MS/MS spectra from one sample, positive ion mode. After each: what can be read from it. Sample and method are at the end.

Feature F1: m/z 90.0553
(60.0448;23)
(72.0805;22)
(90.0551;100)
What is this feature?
The ion is C3H8NO2+. May be an in-source fragment. RT 7.3 min. CE 30.
Annotated peaks: 90.0551 = C3H8NO2+ precursor | 60.0448 = C2H6NO+

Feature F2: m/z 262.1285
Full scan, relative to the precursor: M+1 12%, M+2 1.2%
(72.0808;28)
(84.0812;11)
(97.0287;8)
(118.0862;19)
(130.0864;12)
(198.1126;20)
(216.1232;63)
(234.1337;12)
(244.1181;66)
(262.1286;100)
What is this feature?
The ion is C11H20NO6+. RT 7.3 min. CE 30.
Annotated peaks: 262.1286 = C11H20NO6+ precursor | 244.1181 = C11H18NO5+ | 234.1337 = C10H20NO5+ | 216.1232 = C10H18NO4+ | 198.1126 = C10H16NO3+ | 130.0864 = C6H12NO2+ | 118.0862 = C5H12NO2+ | 97.0287 = C5H5O2+ | 84.0812 = C5H10N+ | 72.0808 = C4H10N+

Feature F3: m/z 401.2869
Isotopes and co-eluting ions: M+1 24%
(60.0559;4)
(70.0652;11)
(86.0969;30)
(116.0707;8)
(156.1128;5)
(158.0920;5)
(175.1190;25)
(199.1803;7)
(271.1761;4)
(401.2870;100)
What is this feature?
[M+H]+ of C18H36N6O4: isoleucylleucylarginine, CCC(C)C(N)C(=O)NC(CC(C)C)C(=O)NC(CCCN=C(N)N)C(=O)O, or an isomer much like it. RT 7.3 min. CE 30.
Ranked candidates for C18H36N6O4 [M+H]+: leucylleucylarginine, CC(C)CC(N)C(=O)NC(CC(C)C)C(=O)NC(CCCN=C(N)N)C(=O)O: 30% | isoleucylleucylarginine, CCC(C)C(N)C(=O)NC(CC(C)C)C(=O)NC(CCCN=C(N)N)C(=O)O: 4% | leucylisoleucylarginine, CCC(C)C(NC(=O)C(N)CC(C)C)C(=O)NC(CCCN=C(N)N)C(=O)O: 3% | other: 63%
Annotated peaks: 401.2870 = C18H37N6O4+ precursor | 271.1761 = C12H23N4O3+ | 199.1803 = C11H23N2O+ | 175.1190 = C6H15N4O2+ | 158.0920 = C6H12N3O2+ | 156.1128 = C7H14N3O+ | 116.0707 = C5H10NO2+ | 86.0969 = C5H12N+ | 70.0652 = C4H8N+

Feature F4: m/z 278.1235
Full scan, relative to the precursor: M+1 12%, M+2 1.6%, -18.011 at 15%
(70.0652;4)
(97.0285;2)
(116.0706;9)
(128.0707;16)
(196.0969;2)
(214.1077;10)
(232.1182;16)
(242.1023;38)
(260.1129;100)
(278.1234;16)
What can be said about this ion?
Likely formula C11H19NO7 ([M+H]+, ion C11H20NO7+). Likely class: Carboxylic acids and derivatives. RT 7.3 min. CE 30.
Ranked candidates for C11H19NO7 [M+H]+: N-(1-Deoxy-1-fructosyl)proline, O=C(O)C1CCCN1CC1(O)OC(CO)C(O)C1O: 14% | O=C(O)C1CCCN1CC1(O)OCC(O)C(O)C1O: 14% | O=C(OCC1OC(O)C(O)C(O)C1O)C1CCCN1: 4% | O=CC(O)C(O)C(O)C(O)CN1CCCC1C(=O)O (in silico): 4% | other: 64%
Annotated peaks: 278.1234 = C11H20NO7+ precursor | 260.1129 = C11H18NO6+ | 242.1023 = C11H16NO5+ | 232.1182 = C10H18NO5+ | 214.1077 = C10H16NO4+ | 128.0707 = C6H10NO2+ | 116.0706 = C5H10NO2+ | 70.0652 = C4H8N+

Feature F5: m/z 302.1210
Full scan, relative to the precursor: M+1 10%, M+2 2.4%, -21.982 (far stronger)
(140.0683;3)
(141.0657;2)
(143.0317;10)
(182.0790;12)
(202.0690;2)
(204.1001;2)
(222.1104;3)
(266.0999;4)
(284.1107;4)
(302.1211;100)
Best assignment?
Likely formula C11H21NO7 ([M+Na]+, ion C11H21NNaO7+). RT 7.3 min. CE 30.
Ranked candidates for C11H21NO7 [M+Na]+: CC(C)C(NC(C=O)C(O)C(O)C(O)CO)C(=O)O: 13% | N-(1-deoxy-fructopyranos-1-yl)-valine betaine, CC(C)C(NCC1(O)OCC(O)C(O)C1O)C(=O)O: 5% | other: 82%
Annotated peaks: 302.1211 = C11H21NNaO7+ precursor | 284.1107 = C11H19NNaO6+ | 222.1104 = C10H17NNaO3+ | 202.0690 = C6H13NNaO5+ | 182.0790 = C7H13NNaO3+ | 143.0317 = C4H8NaO4+ | 140.0683 = C5H11NNaO2+

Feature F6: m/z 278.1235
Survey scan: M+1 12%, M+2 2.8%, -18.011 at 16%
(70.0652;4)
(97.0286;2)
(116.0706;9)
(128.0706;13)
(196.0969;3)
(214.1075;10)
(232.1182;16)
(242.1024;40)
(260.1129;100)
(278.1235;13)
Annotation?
Likely formula C11H19NO7 ([M+H]+, ion C11H20NO7+). Likely class: Carboxylic acids and derivatives. RT 7.2 min. CE 30.
Ranked candidates for C11H19NO7 [M+H]+: N-(1-Deoxy-1-fructosyl)proline, O=C(O)C1CCCN1CC1(O)OC(CO)C(O)C1O: 14% | O=C(O)C1CCCN1CC1(O)OCC(O)C(O)C1O: 14% | O=C(OCC1OC(O)C(O)C(O)C1O)C1CCCN1: 4% | O=CC(O)C(O)C(O)C(O)CN1CCCC1C(=O)O (in silico): 4% | other: 64%
Annotated peaks: 278.1235 = C11H20NO7+ precursor | 260.1129 = C11H18NO6+ | 242.1024 = C11H16NO5+ | 232.1182 = C10H18NO5+ | 214.1075 = C10H16NO4+ | 128.0706 = C6H10NO2+ | 116.0706 = C5H10NO2+ | 70.0652 = C4H8N+

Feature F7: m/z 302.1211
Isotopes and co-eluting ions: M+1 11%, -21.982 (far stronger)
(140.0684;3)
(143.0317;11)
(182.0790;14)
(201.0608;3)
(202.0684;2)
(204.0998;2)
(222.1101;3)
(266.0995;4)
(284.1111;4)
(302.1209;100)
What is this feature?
Likely formula C11H21NO7 ([M+Na]+, ion C11H21NNaO7+). RT 7.2 min. CE 30.
Ranked candidates for C11H21NO7 [M+Na]+: CC(C)C(NC(C=O)C(O)C(O)C(O)CO)C(=O)O: 13% | N-(1-deoxy-fructopyranos-1-yl)-valine betaine, CC(C)C(NCC1(O)OCC(O)C(O)C1O)C(=O)O: 5% | other: 82%
Annotated peaks: 302.1209 = C11H21NNaO7+ precursor | 284.1111 = C11H19NNaO6+ | 222.1101 = C10H17NNaO3+ | 202.0684 = C6H13NNaO5+ | 182.0790 = C7H13NNaO3+ | 143.0317 = C4H8NaO4+ | 140.0684 = C5H11NNaO2+

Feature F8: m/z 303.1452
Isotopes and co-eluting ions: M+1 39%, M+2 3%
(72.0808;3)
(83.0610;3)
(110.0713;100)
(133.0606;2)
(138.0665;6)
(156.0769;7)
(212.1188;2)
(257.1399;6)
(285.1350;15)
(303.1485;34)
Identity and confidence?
No confident match or formula. RT 7.2 min. CE 30.

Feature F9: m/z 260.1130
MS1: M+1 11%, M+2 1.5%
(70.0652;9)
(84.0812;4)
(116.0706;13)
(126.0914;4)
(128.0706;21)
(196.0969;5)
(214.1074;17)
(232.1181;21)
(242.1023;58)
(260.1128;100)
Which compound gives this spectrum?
The ion is C11H18NO6+. RT 7.3 min. CE 30.
Annotated peaks: 260.1128 = C11H18NO6+ precursor | 242.1023 = C11H16NO5+ | 232.1181 = C10H18NO5+ | 214.1074 = C10H16NO4+ | 196.0969 = C10H14NO3+ | 128.0706 = C6H10NO2+ | 126.0914 = C7H12NO+ | 116.0706 = C5H10NO2+ | 84.0812 = C5H10N+ | 70.0652 = C4H8N+

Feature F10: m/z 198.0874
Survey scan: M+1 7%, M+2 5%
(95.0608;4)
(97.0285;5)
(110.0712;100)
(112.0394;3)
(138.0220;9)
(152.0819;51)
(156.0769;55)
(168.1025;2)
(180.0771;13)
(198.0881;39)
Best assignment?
Level 2: N-Acetylhistidine | C8H11N3O3 | [M+H]+ | CC(=O)NC(Cc1cnc[nH]1)C(=O)O. RT 7.3 min. CE 30.
Annotated peaks: 198.0881 = C8H12N3O3+ precursor | 180.0771 = C8H10N3O2+ | 156.0769 = C6H10N3O2+ | 152.0819 = C7H10N3O+ | 110.0712 = C5H8N3+ histidine immonium | 95.0608 = C5H7N2+

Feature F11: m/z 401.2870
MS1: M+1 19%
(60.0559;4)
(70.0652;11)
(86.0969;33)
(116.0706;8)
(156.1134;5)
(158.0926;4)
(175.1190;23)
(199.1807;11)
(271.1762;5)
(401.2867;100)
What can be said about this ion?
[M+H]+ of C18H36N6O4: isoleucylleucylarginine, CCC(C)C(N)C(=O)NC(CC(C)C)C(=O)NC(CCCN=C(N)N)C(=O)O, or an isomer much like it. RT 7.2 min. CE 30.
Ranked candidates for C18H36N6O4 [M+H]+: leucylleucylarginine, CC(C)CC(N)C(=O)NC(CC(C)C)C(=O)NC(CCCN=C(N)N)C(=O)O: 30% | isoleucylleucylarginine, CCC(C)C(N)C(=O)NC(CC(C)C)C(=O)NC(CCCN=C(N)N)C(=O)O: 4% | leucylisoleucylarginine, CCC(C)C(NC(=O)C(N)CC(C)C)C(=O)NC(CCCN=C(N)N)C(=O)O: 3% | other: 63%
Annotated peaks: 401.2867 = C18H37N6O4+ precursor | 271.1762 = C12H23N4O3+ | 199.1807 = C11H23N2O+ | 175.1190 = C6H15N4O2+ | 158.0926 = C6H12N3O2+ | 156.1134 = C7H14N3O+ | 116.0706 = C5H10NO2+ | 86.0969 = C5H12N+ | 70.0652 = C4H8N+

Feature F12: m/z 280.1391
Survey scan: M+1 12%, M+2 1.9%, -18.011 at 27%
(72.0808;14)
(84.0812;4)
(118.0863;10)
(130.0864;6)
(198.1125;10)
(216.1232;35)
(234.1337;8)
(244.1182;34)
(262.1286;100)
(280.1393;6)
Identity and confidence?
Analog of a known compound (CC(C)CC(NC(C=O)C(O)C(O)C(O)CO)C(=O)O); mass difference -14.0157, -CH2. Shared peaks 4, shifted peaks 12. Likely C11H21NO7, observed as [M+H]+. Reads as one CH2 fewer (demethylated form or lower homolog). The formula is firmer than the structure. RT 7.3 min. CE 30.
Annotated peaks: 280.1393 = C11H22NO7+ precursor | 262.1286 = C11H20NO6+ | 244.1182 = C11H18NO5+ | 234.1337 = C10H20NO5+ | 216.1232 = C10H18NO4+ | 198.1125 = C10H16NO3+ | 118.0863 = C5H12NO2+ | 72.0808 = C4H10N+

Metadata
Mass spectrometer: Thermo Q Exactive HF hybrid Orbitrap
Run details: run type: pooled QC; chromatography: HILIC; XBridge BEH Amide (100 x 2.1mm,2.5um); material: Feces
Data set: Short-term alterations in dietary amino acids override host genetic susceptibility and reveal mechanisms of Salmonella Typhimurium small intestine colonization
